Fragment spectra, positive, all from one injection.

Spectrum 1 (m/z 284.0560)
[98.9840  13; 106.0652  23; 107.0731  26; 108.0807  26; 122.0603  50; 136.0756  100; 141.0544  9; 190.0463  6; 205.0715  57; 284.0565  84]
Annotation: Level 3: C10H12F3NO3S | [M+H]+ | Cc1c(OCC(F)(F)F)ccnc1CS(=O)CO or isomer. Observed at 224 s.
Peak assignments: 106.0652: C7H8N+ (C3H5F3O3S lost); 108.0807: C7H10N+ (C3H3F3O3S lost); 136.0756: C8H10NO+ (C2H3F3O2S lost); 205.0715: C9H10F3NO+•; 284.0565: C10H13F3NO3S+ (precursor)

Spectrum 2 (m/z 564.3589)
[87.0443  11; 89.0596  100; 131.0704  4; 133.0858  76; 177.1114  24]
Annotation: C24H50O13, [M+NH4]+: dodecaethylene glycol or an isomer (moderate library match). OCCOCCOCCOCCOCCOCCOCCOCCOCCOCCOCCOCCO. Observed at 255 s.
Peak assignments: 87.0443: C4H7O2+; 89.0596: C4H9O2+; 131.0704: C6H11O3+; 133.0858: C6H13O3+; 177.1114: C8H17O4+

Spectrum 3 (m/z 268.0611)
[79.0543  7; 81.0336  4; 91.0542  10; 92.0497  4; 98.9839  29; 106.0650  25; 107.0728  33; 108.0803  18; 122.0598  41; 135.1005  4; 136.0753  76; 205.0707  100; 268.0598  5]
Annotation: C10H12F3NO2S, [M+H]+: O=S(C)Cc1nccc(OCC(F)(F)F)c1C or an isomer (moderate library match). Observed at 255 s.
Peak assignments: 79.0543: C6H7+ (C4H6F3NO2S lost); 106.0650: C7H8N+ (C3H5F3O2S lost); 107.0728: C7H9N+•; 108.0803: C7H10N+ (C3H3F3O2S lost); 122.0598: C7H8NO+ (C3H5F3OS lost); 136.0753: C8H10NO+ (C2H3F3OS lost); 205.0707: C9H10F3NO+•; 268.0598: C10H13F3NO2S+ (precursor)

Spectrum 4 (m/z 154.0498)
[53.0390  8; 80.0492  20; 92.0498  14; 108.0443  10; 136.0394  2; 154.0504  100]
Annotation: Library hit: 5-Aminosalicylic acid; C7H7NO3; [M+H]+; Nc1ccc(O)c(C(=O)O)c1. Observed at 273 s.
Peak assignments: 53.0390: C4H5+ (C3H3NO3 lost); 80.0492: C5H6N+ (C2H2O3 lost); 92.0498: C6H6N+ (CH2O3 lost); 108.0443: C6H6NO+ (CH2O2 lost); 136.0394: C7H6NO2+ (H2O lost); 154.0504: C7H8NO3+ (precursor)

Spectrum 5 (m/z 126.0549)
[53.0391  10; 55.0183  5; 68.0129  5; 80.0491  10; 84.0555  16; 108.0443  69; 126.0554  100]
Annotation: 6-(hydroxymethyl)pyridin-3-ol, C6H7NO2, [M+H]+, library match (level 2). SMILES OCc1ccc(O)cn1 The isomer 3-Hydroxypyridine-2-methanol (OCc1ncccc1O) fits about as well. Observed at 429 s.
Peak assignments: 53.0391: C4H5+ (C2H3NO2 lost); 55.0183: C3H3O+ (C3H5NO lost); 68.0129: C3H2NO+ (C3H6O lost); 80.0491: C5H6N+ (CH2O2 lost); 108.0443: C6H6NO+ (H2O lost); 126.0554: C6H8NO2+ (precursor)

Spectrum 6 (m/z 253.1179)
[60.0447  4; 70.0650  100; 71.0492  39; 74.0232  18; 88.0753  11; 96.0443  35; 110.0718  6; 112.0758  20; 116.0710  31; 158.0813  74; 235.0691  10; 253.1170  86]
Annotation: Not annotated. Observed at 566 s.

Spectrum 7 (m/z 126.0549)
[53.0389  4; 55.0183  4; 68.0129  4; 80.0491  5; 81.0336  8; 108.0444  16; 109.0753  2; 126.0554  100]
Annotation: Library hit: 6-(hydroxymethyl)pyridin-3-ol; C6H7NO2; [M+H]+; OCc1ccc(O)cn1. Observed at 570 s.
Peak assignments: 53.0389: C4H5+ (C2H3NO2 lost); 55.0183: C3H3O+ (C3H5NO lost); 68.0129: C3H2NO+ (C3H6O lost); 80.0491: C5H6N+ (CH2O2 lost); 81.0336: C5H5O+ (CH3NO lost); 108.0444: C6H6NO+ (H2O lost); 126.0554: C6H8NO2+ (precursor)

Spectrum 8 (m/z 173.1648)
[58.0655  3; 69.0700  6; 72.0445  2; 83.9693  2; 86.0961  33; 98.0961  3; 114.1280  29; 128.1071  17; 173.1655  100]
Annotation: C9H20N2O, [M+H]+, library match (level 2). SMILES CCNCCCCCNC(C)=O. Observed at 749 s.
Peak assignments: 69.0700: C5H9+ (C4H12N2O lost); 72.0445: C3H6NO+ (C6H15N lost); 86.0961: C5H12N+ (C4H9NO lost); 114.1280: C7H16N+ (C2H5NO lost); 128.1071: C7H14NO+ (C2H7N lost); 173.1655: C9H21N2O+ (precursor)

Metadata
Sample origin: Homo sapiens
MS platform: Q Exactive
Sample metadata: material: urine; extract: chloroform/methanol/water (1:3:1); clinical group: resistant hypertension patients; smoking: ExSmoker; method: pHILIC, Q Exactive, positive mode MS/MS
Title: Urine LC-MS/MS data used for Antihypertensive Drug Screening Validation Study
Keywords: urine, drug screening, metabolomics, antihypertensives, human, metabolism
